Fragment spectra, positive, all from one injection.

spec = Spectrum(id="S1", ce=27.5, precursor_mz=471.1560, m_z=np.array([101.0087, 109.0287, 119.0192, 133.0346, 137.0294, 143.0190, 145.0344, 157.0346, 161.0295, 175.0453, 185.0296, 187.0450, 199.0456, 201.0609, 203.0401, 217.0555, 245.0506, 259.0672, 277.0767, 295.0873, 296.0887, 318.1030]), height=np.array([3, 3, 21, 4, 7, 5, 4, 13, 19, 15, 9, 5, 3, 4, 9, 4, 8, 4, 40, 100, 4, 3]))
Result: Not annotated.

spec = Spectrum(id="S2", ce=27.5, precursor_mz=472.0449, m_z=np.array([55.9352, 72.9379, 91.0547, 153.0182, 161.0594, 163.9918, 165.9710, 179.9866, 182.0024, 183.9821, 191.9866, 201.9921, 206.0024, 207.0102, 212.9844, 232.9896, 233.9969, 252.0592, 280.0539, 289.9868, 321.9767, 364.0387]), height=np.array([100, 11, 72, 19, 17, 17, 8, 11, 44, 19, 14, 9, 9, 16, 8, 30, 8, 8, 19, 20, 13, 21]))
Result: No annotation.

spec = Spectrum(id="S3", ce=27.5, precursor_mz=473.2893, charge_state="1+", m_z=np.array([55.0550, 67.0550, 79.0549, 81.0341, 81.0705, 83.0498, 83.0861, 91.0547, 93.0703, 95.0496, 95.0860, 105.0702, 107.0859, 117.0700, 119.0857, 129.0699, 131.0854, 147.1168, 171.1168, 193.1223, 207.1378, 473.2896]), height=np.array([21, 48, 67, 100, 41, 11, 21, 61, 48, 38, 23, 43, 12, 11, 29, 24, 12, 29, 21, 27, 20, 74]), annotation=["C4H7+", "C5H7+", "C6H7+", "C5H5O+", "C6H9+", "C5H7O+", "C6H11+", "C7H7+", "C7H9+", "C6H7O+", "C7H11+", "C8H9+", "C8H11+", "C9H9+", "C9H11+", "C10H9+", "C10H11+", "C11H15+", "C13H15+", "C12H17O2+", "C13H19O2+", "C28H41O6+ precursor"])
Result: The ion is C28H41O6+. (p = 0.98).

spec = Spectrum(id="S4", ce=27.5, precursor_mz=465.2845, charge_state="1+", m_z=np.array([55.0551, 57.0343, 67.0550, 69.0706, 79.0548, 81.0341, 81.0705, 83.0497, 83.0861, 85.0290, 91.0547, 93.0703, 95.0496, 95.0859, 105.0702, 107.0858, 119.0858, 121.1013, 135.1168, 193.1222, 211.1328, 465.2820]), height=np.array([37, 22, 100, 27, 95, 58, 69, 25, 30, 27, 71, 88, 55, 24, 35, 56, 27, 19, 65, 55, 62, 77]), annotation=["C4H7+", "C3H5O+", "C5H7+", "C5H9+", "C6H7+", "C5H5O+", "C6H9+", "C5H7O+", "C6H11+", "C4H5O2+", "C7H7+", "C7H9+", "C6H7O+", "C7H11+", "C8H9+", "C8H11+", "C9H11+", "C9H13+", "C10H15+", "C12H17O2+", "C12H19O3+", "C26H41O7+ precursor"])
Result: The ion is C26H41O7+. (p = 0.96).

spec = Spectrum(id="S5", ce=27.5, precursor_mz=465.1023, charge_state="1+", m_z=np.array([61.0292, 68.9977, 69.0343, 69.9961, 73.0291, 85.0291, 91.0395, 97.0291, 111.0079, 121.0287, 127.0389, 137.0235, 153.0184, 165.0184, 181.0495, 201.0548, 229.0500, 257.0454, 285.0396, 303.0499]), height=np.array([6, 1, 1, 4, 1, 6, 3, 4, 1, 1, 1, 6, 6, 3, 1, 3, 7, 3, 2, 100]), annotation=["C2H5O2+", "", "C4H5O+", "", "C3H5O2+", "C4H5O2+", "C3H7O3+", "C5H5O2+", "C5H3O3+", "C7H5O2+", "C6H7O3+", "C7H5O3+", "C7H5O4+", "C8H5O4+", "", "C12H9O3+", "C13H9O4+", "C14H9O5+", "C15H9O6+", "C15H11O7+"])
Result: C21H20O12, seen as [M+H]+. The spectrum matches Hyperoside, O=c1c(OC2OC(CO)C(O)C(O)C2O)c(-c2ccc(O)c(O)c2)oc2cc(O)cc(O)c12 (MSI level 2). Could also be Isoquercitroside (O=c1c(OC2OC(C(O)CO)C(O)C2O)c(-c2ccc(O)c(O)c2)oc2cc(O)cc(O)c12). Compound class: Flavonoids.

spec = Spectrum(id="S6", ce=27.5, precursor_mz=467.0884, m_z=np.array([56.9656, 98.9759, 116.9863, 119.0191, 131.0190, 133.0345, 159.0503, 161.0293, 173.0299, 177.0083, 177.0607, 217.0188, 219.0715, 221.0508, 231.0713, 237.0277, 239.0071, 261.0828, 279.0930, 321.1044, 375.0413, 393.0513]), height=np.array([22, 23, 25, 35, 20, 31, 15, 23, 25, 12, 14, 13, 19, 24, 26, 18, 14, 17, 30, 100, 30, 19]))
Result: Unassigned.

spec = Spectrum(id="S7", ce=27.5, precursor_mz=463.3051, charge_state="1+", m_z=np.array([55.0551, 67.0550, 69.0706, 79.0549, 81.0705, 83.0861, 91.0548, 93.0704, 95.0497, 95.0860, 97.0652, 105.0703, 107.0859, 117.0701, 121.1013, 131.0855, 133.1013, 135.1169, 149.1325, 159.1169, 195.1379, 463.3056]), height=np.array([17, 76, 26, 55, 100, 18, 30, 71, 12, 23, 13, 12, 39, 12, 22, 14, 11, 14, 49, 19, 20, 58]), annotation=["C4H7+", "C5H7+", "C5H9+", "C6H7+", "C6H9+", "C6H11+", "C7H7+", "C7H9+", "C6H7O+", "C7H11+", "C6H9O+", "C8H9+", "C8H11+", "C9H9+", "C9H13+", "C10H11+", "C10H13+", "C10H15+", "C11H17+", "C12H15+", "C12H19O2+", "C27H43O6+ precursor"])
Result: The ion is C27H43O6+. (p = 0.95).

spec = Spectrum(id="S8", ce=27.5, precursor_mz=471.1837, charge_state="1+", m_z=np.array([69.0343, 83.0109, 85.0289, 95.0111, 96.0186, 112.0133, 113.0212, 147.0437, 153.0182, 157.0469, 185.0422, 189.0526, 201.0373, 203.0533, 219.0629, 223.1322, 234.0862, 259.0788, 277.1045, 440.1645, 441.1704, 471.1836]), height=np.array([1, 1, 1, 2, 1, 1, 2, 2, 1, 1, 4, 1, 1, 1, 3, 1, 17, 2, 2, 1, 2, 100]), annotation=["", "C2H4NaO2+", "C4H5O2+", "C3H4NaO2+", "", "", "C3H6NaO3+", "C9H7O2+", "C7H5O4+", "", "C6H10NaO5+", "C9H10NaO3+", "C6H10NaO6+", "C6H12NaO6+", "C10H12NaO4+", "", "C11H15NaO4+•", "C9H16NaO7+", "C13H18NaO5+", "", "", "C20H32NaO11+ precursor"])
Result: Ion C20H32NaO11+, likely [M+Na]+ of C20H32O11; structure open. (p = 0.98).
Possible structures for C20H32O11 [M+Na]+ (probability): COc1cc(CCCO)cc(OC)c1OC(CO)COC1OC(CO)C(O)C(O)C1O (in silico) 19%; COc1cc(OC(CO)COC2OC(CO)C(O)C(O)C2O)c(OC)cc1CCCO 13%; something else 68%

spec = Spectrum(id="S9", ce=27.5, precursor_mz=465.2846, charge_state="1+", m_z=np.array([55.0550, 67.0550, 69.0707, 79.0548, 81.0705, 83.0498, 91.0547, 93.0704, 95.0496, 95.0859, 97.0653, 105.0702, 107.0858, 119.0857, 121.1012, 133.1013, 135.1168, 147.1170, 175.1114, 193.1223, 211.1323, 465.2824]), height=np.array([32, 100, 22, 79, 73, 23, 66, 72, 46, 23, 16, 38, 51, 24, 15, 26, 54, 16, 16, 25, 17, 51]), annotation=["C4H7+", "C5H7+", "C5H9+", "C6H7+", "C6H9+", "C5H7O+", "C7H7+", "C7H9+", "C6H7O+", "C7H11+", "C6H9O+", "C8H9+", "C8H11+", "C9H11+", "C9H13+", "C10H13+", "C10H15+", "C11H15+", "C12H15O+", "C12H17O2+", "C12H19O3+", "C26H41O7+ precursor"])
Result: The ion is C26H41O7+. (p = 0.96).

spec = Spectrum(id="S10", ce=27.5, precursor_mz=467.1394, charge_state="1+", m_z=np.array([69.0342, 79.0184, 81.0340, 85.0290, 97.0288, 107.0128, 109.0288, 125.0234, 127.0391, 143.0339, 153.0182, 154.0213, 171.0287, 297.0591, 315.0703, 416.7692]), height=np.array([4, 3, 4, 5, 2, 1, 3, 4, 9, 5, 100, 1, 11, 3, 11, 1]), annotation=["", "", "", "C4H5O2+", "", "", "", "", "C6H7O3+", "C6H7O4+", "C7H5O4+", "", "C7H7O5+", "", "C13H15O9+", ""])
Result: The ion is C18H27O14+. (p = 1.00).

spec = Spectrum(id="S11", ce=27.5, precursor_mz=473.1150, charge_state="1+", m_z=np.array([119.0192, 131.0191, 145.0346, 156.0271, 157.0348, 161.0294, 175.0451, 185.0295, 217.0554, 235.0658, 253.0769, 271.0901, 276.0680, 293.0715, 311.0827, 397.0979, 411.1138, 415.1084, 429.1242, 437.0925, 455.1034, 473.1103]), height=np.array([37, 13, 15, 12, 23, 10, 11, 17, 14, 44, 100, 11, 11, 15, 27, 20, 26, 62, 27, 10, 33, 14]), annotation=["", "", "", "", "", "", "", "", "", "", "", "", "", "", "", "C14H12F3N8O3+ (loss of C2H4O3)", "C15H14F3N8O3+ (loss of CH2O3)", "C14H14F3N8O4+ (loss of C2H2O2)", "C15H16F3N8O4+ (loss of CO2)", "C16H12F3N8O4+ (loss of 2 H2O)", "C16H14F3N8O5+ (loss of H2O)", "C16H16F3N8O6+ precursor"])
Result: Level 4: C16H15F3N8O6 | [M+H]+.

spec = Spectrum(id="S12", ce=27.5, precursor_mz=473.2895, charge_state="1+", m_z=np.array([55.0551, 67.0550, 79.0549, 81.0341, 81.0705, 83.0498, 83.0862, 91.0548, 93.0704, 95.0496, 95.0860, 105.0702, 107.0858, 117.0702, 119.0857, 129.0700, 131.0856, 147.1168, 171.1168, 193.1223, 207.1379, 473.2900]), height=np.array([18, 51, 70, 100, 43, 13, 22, 61, 51, 40, 23, 41, 15, 11, 29, 24, 13, 30, 20, 28, 24, 85]), annotation=["C4H7+", "C5H7+", "C6H7+", "C5H5O+", "C6H9+", "C5H7O+", "C6H11+", "C7H7+", "C7H9+", "C6H7O+", "C7H11+", "C8H9+", "C8H11+", "C9H9+", "C9H11+", "C10H9+", "C10H11+", "C11H15+", "C13H15+", "C12H17O2+", "C13H19O2+", "C28H41O6+ precursor"])
Result: The ion is C28H41O6+. (p = 0.98).

spec = Spectrum(id="S13", ce=27.5, precursor_mz=475.1962, charge_state="1+", m_z=np.array([70.0478, 79.0549, 81.0706, 95.0859, 105.0702, 107.0495, 121.0651, 131.0491, 133.0648, 145.0648, 181.0859, 221.0967, 238.0983, 249.0907, 253.1227, 266.0943, 267.1017, 281.1172, 283.0957, 298.1191, 313.1431, 314.1461]), height=np.array([3, 4, 9, 2, 8, 25, 9, 17, 14, 8, 20, 4, 5, 4, 5, 3, 3, 9, 5, 4, 100, 2]), annotation=["", "", "C6H9+", "", "C8H9+", "C7H7O+", "C8H9O+", "C9H7O+", "C9H9O+", "C10H9O+", "C10H13O3+", "", "", "", "C17H17O2+", "", "", "C18H17O3+", "C17H15O4+", "", "C19H21O4+", ""])
Result: C25H31O9+ fits the precursor and fragments; [M+H]+ of C25H30O9. Structure not assigned.

spec = Spectrum(id="S14", ce=27.5, precursor_mz=468.3081, charge_state="1+", m_z=np.array([56.0503, 57.0707, 58.0660, 71.0862, 76.0764, 81.0704, 85.1018, 95.0860, 109.1015, 313.2735, 468.3055]), height=np.array([2, 4, 100, 3, 5, 1, 2, 2, 1, 26, 1]), annotation=["", "C4H9+", "C3H8N+", "", "C3H10NO+", "", "", "", "", "C19H37O3+", "C22H47NO7P+ precursor"])
Result: The ion is C22H47NO7P+. Likely class: Glycerophospholipids. (p = 0.97).

spec = Spectrum(id="S15", ce=27.5, precursor_mz=463.1598, charge_state="1+", m_z=np.array([57.0343, 67.0550, 69.0343, 81.0342, 83.0134, 85.0290, 91.0548, 95.0495, 97.0289, 107.0495, 109.0289, 119.0494, 123.0443, 127.0392, 145.0497, 147.0440, 179.0705, 181.0495, 199.0601, 207.0652, 301.1068, 302.1105]), height=np.array([1, 3, 4, 2, 3, 15, 4, 2, 4, 3, 1, 10, 2, 3, 2, 37, 1, 80, 8, 2, 100, 2]), annotation=["", "", "C4H5O+", "", "", "C4H5O2+", "C7H7+", "C6H7O+", "C5H5O2+", "C7H7O+", "", "C8H7O+", "C7H7O2+", "", "", "C9H7O2+", "C10H11O3+", "C9H9O4+", "C9H11O5+", "C11H11O4+", "C17H17O5+", ""])
Result: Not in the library, but it fragments like naringenin-7-O-glucoside (O=C1CC(c2ccc(O)cc2)Oc2cc(OC3OC(CO)C(O)C(O)C3O)cc(O)c21) offset by +28.0313 = +C2H4. Formula C23H26O10, [M+H]+.

spec = Spectrum(id="S16", ce=27.5, precursor_mz=466.2649, charge_state="1+", m_z=np.array([55.0551, 57.0344, 67.0550, 69.0706, 79.0548, 81.0705, 83.0497, 83.0861, 85.0290, 91.0548, 93.0704, 95.0860, 107.0857, 121.1012, 135.1169, 149.1323, 153.0182, 159.1167, 177.1276, 195.1373, 269.1747, 304.0528]), height=np.array([5, 5, 20, 11, 12, 55, 5, 5, 6, 10, 24, 11, 13, 8, 7, 17, 8, 10, 8, 7, 100, 5]), annotation=["C4H7+", "C3H5O+", "C5H7+", "C5H9+", "C6H7+", "C6H9+", "C5H7O+", "C6H11+", "C4H5O2+", "C7H7+", "C7H9+", "C7H11+", "C8H11+", "C9H13+", "C10H15+", "C11H17+", "C7H5O4+", "C12H15+", "C12H17O+", "C12H19O2+", "C15H25O4+", ""])
Result: Ion C21H40NO10+, likely [M+NH4]+ of C21H36O10; structure open. (p = 0.92).

spec = Spectrum(id="S17", ce=27.5, precursor_mz=463.3051, charge_state="1+", m_z=np.array([55.0551, 67.0550, 69.0706, 79.0548, 81.0705, 91.0547, 93.0704, 95.0861, 105.0702, 107.0859, 117.0701, 119.0857, 129.0701, 131.0855, 133.1009, 143.0859, 145.1013, 353.2472, 371.2580, 389.2675, 445.2950, 463.3053]), height=np.array([34, 93, 34, 65, 100, 96, 79, 50, 75, 39, 38, 51, 29, 74, 31, 25, 36, 38, 58, 46, 79, 63]), annotation=["C4H7+", "C5H7+", "C5H9+", "C6H7+", "C6H9+", "C7H7+", "C7H9+", "C7H11+", "C8H9+", "C8H11+", "C9H9+", "C9H11+", "C10H9+", "C10H11+", "C10H13+", "C11H11+", "C11H13+", "C24H33O2+", "C24H35O3+ (loss of C3H8O3)", "", "C27H41O5+ (loss of H2O)", "C27H43O6+ precursor"])
Result: The ion is C27H43O6+. (p = 0.93).

spec = Spectrum(id="S18", ce=27.5, precursor_mz=465.1181, charge_state="1+", m_z=np.array([70.0161, 107.0495, 153.0182, 258.0527, 286.0471, 303.0497, 311.0547, 359.0914, 375.0857, 376.0938, 386.0781, 387.0865, 403.0809, 415.0809, 419.0759, 420.0845, 431.0777, 432.0838, 435.1073, 447.1073, 448.1088, 465.1177]), height=np.array([5, 11, 16, 5, 6, 9, 18, 6, 9, 5, 6, 7, 23, 10, 20, 10, 9, 62, 47, 100, 5, 84]), annotation=["", "C7H7O+", "C7H5O4+", "", "", "C15H11O7+", "C17H11O6+", "C22H15O5+", "C22H15O6+ (loss of C3H6O3)", "", "", "C23H15O6+ (loss of C2H6O3)", "C23H15O7+ (loss of C2H6O2)", "C24H15O7+ (loss of CH6O2)", "C23H15O8+ (loss of C2H6O)", "", "", "C24H16O8+•", "C24H19O8+ (loss of CH2O)", "C25H19O8+ (loss of H2O)", "", "C25H21O9+ precursor"])
Result: The ion is C25H21O9+. Likely class: 2-arylbenzofuran flavonoids. (p = 1.00).

spec = Spectrum(id="S19", ce=27.5, precursor_mz=465.1026, charge_state="1+", m_z=np.array([61.0293, 68.9979, 69.0342, 81.0342, 85.0290, 97.0288, 109.0286, 111.0080, 121.0287, 127.0394, 137.0234, 145.0494, 153.0181, 165.0184, 183.0295, 201.0548, 229.0496, 257.0447, 285.0389, 303.0498, 304.0531]), height=np.array([2, 1, 3, 2, 7, 3, 1, 1, 1, 2, 5, 1, 5, 2, 1, 2, 6, 3, 2, 100, 2]), annotation=["C2H5O2+", "", "C4H5O+", "C5H5O+", "C4H5O2+", "C5H5O2+", "C6H5O2+", "C5H3O3+", "C7H5O2+", "C6H7O3+", "C7H5O3+", "C6H9O4+", "C7H5O4+", "C8H5O4+", "C8H7O5+", "C12H9O3+", "C13H9O4+", "C14H9O5+", "C15H9O6+", "C15H11O7+", ""])
Result: Neutral formula C21H20O12 ([M+H]+); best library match Hyperoside, SMILES O=c1c(OC2OC(CO)C(O)C(O)C2O)c(-c2ccc(O)c(O)c2)oc2cc(O)cc(O)c12. Could also be Isoquercitroside (O=c1c(OC2OC(C(O)CO)C(O)C2O)c(-c2ccc(O)c(O)c2)oc2cc(O)cc(O)c12).

spec = Spectrum(id="S20", ce=27.5, precursor_mz=465.1024, charge_state="1+", m_z=np.array([69.9880, 111.0081, 121.0285, 123.0443, 137.0232, 153.0180, 163.0392, 165.0183, 183.0287, 201.0545, 229.0492, 257.0442, 274.0466, 285.0398, 303.0496, 304.0527]), height=np.array([1, 1, 1, 1, 4, 7, 1, 2, 1, 2, 6, 3, 1, 1, 100, 1]), annotation=["", "", "", "", "C7H5O3+", "C7H5O4+", "", "", "", "", "C13H9O4+", "", "", "", "C15H11O7+", ""])
Result: The ion is C21H21O12+. Likely class: Flavonoids. (p = 1.00).

spec = Spectrum(id="S21", ce=27.5, precursor_mz=466.3010, charge_state="1+", m_z=np.array([67.0551, 69.0704, 79.0548, 81.0706, 85.0290, 91.0547, 93.0704, 95.0859, 97.0652, 107.0858, 109.1013, 119.0858, 121.1015, 133.1014, 135.1172, 137.0598, 153.0186, 215.1788, 233.1900, 251.2005, 269.2108, 287.2216]), height=np.array([71, 22, 40, 66, 21, 29, 37, 54, 20, 25, 41, 21, 39, 40, 48, 18, 24, 34, 23, 95, 100, 33]), annotation=["C5H7+", "C5H9+", "C6H7+", "C6H9+", "C4H5O2+", "C7H7+", "C7H9+", "C7H11+", "C6H9O+", "C8H11+", "C8H13+", "C9H11+", "C9H13+", "C10H13+", "C10H15+", "C8H9O2+", "C7H5O4+", "C16H23+", "C16H25O+", "C16H27O2+", "C16H29O3+", "C16H31O4+"])
Result: Ion C22H44NO9+, likely [M+NH4]+ of C22H40O9; structure open. (p = 0.98).

spec = Spectrum(id="S22", ce=27.5, precursor_mz=465.1023, charge_state="1+", m_z=np.array([111.0079, 121.0287, 123.0442, 137.0232, 139.0388, 153.0181, 163.0388, 165.0183, 183.0288, 201.0544, 229.0495, 257.0442, 274.0470, 285.0391, 303.0496, 304.0532]), height=np.array([1, 1, 3, 4, 1, 5, 1, 2, 1, 2, 6, 3, 1, 2, 100, 1]), annotation=["", "", "", "C7H5O3+", "", "C7H5O4+", "", "", "", "", "C13H9O4+", "", "", "", "C15H11O7+", ""])
Result: The ion is C21H21O12+. Likely class: Flavonoids. (p = 1.00).

spec = Spectrum(id="S23", ce=27.5, precursor_mz=475.1963, charge_state="1+", m_z=np.array([70.0507, 79.0548, 95.0496, 105.0703, 107.0495, 121.0650, 131.0493, 133.0649, 145.0646, 167.0706, 181.0507, 181.0857, 192.0778, 207.1015, 221.0960, 238.0990, 253.1222, 266.0939, 281.1171, 283.0963, 298.1207, 313.1432]), height=np.array([3, 4, 3, 9, 54, 9, 18, 11, 7, 4, 3, 19, 3, 25, 3, 5, 5, 4, 9, 5, 4, 100]), annotation=["", "", "", "C8H9+", "C7H7O+", "C8H9O+", "C9H7O+", "C9H9O+", "C10H9O+", "", "", "C10H13O3+", "", "C12H15O3+", "", "", "C17H17O2+", "", "C18H17O3+", "C17H15O4+", "", "C19H21O4+"])
Result: Formula only (level 4): C25H30O9, [M+H]+.

spec = Spectrum(id="S24", ce=27.5, precursor_mz=464.2491, charge_state="1+", m_z=np.array([55.0551, 57.0344, 69.0343, 79.0549, 81.0705, 85.0290, 87.0446, 91.0548, 93.0704, 95.0496, 97.0289, 105.0702, 107.0859, 115.0393, 133.0496, 135.1169, 150.0764, 163.0388, 167.0339, 185.0442, 303.0500, 303.0862]), height=np.array([7, 11, 37, 19, 6, 35, 24, 28, 96, 11, 29, 10, 100, 33, 35, 55, 10, 15, 23, 7, 9, 31]), annotation=["C4H7+", "C3H5O+", "C4H5O+", "C6H7+", "C6H9+", "C4H5O2+", "C4H7O2+", "C7H7+", "C7H9+", "C6H7O+", "C5H5O2+", "C8H9+", "C8H11+", "C5H7O3+", "C5H9O4+", "C10H15+", "C5H12NO4+", "C9H7O3+", "C8H7O4+", "C8H9O5+", "", ""])
Result: [M+NH4]+ of C21H34O10: CC1(C)C2CC=C(COC3OC(COC4OCC(O)(CO)C4O)C(O)C(O)C3O)C1C2, or an isomer much like it. Likely class: Prenol lipids. (p = 0.93).
Possible structures for C21H34O10 [M+NH4]+ (probability): CC1(C)C2CC=C(COC3OC(COC4OC(CO)C(O)C4O)C(O)C(O)C3O)C1C2 9%; CC1(C)C2CC=C(COC3OC(COC4OCC(O)(CO)C4O)C(O)C(O)C3O)C1C2 9%; CC1(C)C2C=C(COC3OC(COC4OCC(O)(CO)C4O)C(O)C(O)C3O)CC1C2 8%; CC1(C)C2CC=C(COC3OC(COC4OCC(O)C(O)C4O)C(O)C(O)C3O)C1C2 5%; something else 69%

spec = Spectrum(id="S25", ce=27.5, precursor_mz=469.1855, charge_state="1+", m_z=np.array([85.0291, 91.0547, 103.0547, 117.0700, 119.0494, 131.0492, 137.0597, 145.0648, 147.0439, 149.0597, 151.0754, 153.0181, 161.0599, 163.0754, 175.0754, 177.0549, 177.0909, 179.0704, 187.0750, 189.0907, 217.0858, 273.1122]), height=np.array([10, 11, 9, 10, 10, 20, 100, 18, 19, 11, 29, 35, 9, 23, 24, 14, 15, 11, 9, 12, 9, 16]), annotation=["C4H5O2+", "C7H7+", "C8H7+", "C9H9+", "C8H7O+", "C9H7O+", "C8H9O2+", "C10H9O+", "C9H7O2+", "C9H9O2+", "C9H11O2+", "C7H5O4+", "C10H9O2+", "C10H11O2+", "C11H11O2+", "C10H9O3+", "C11H13O2+", "C10H11O3+", "C12H11O2+", "C12H13O2+", "C13H13O3+", "C16H17O4+"])
Result: Tentative composition C26H29O8+. (p = 0.76).

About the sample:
Source given for the study: Cheniella glauca
Instrument: Q Exactive
Data set: Reference metabolome of Cheniella glauca, several tissues, redundant spectra removed
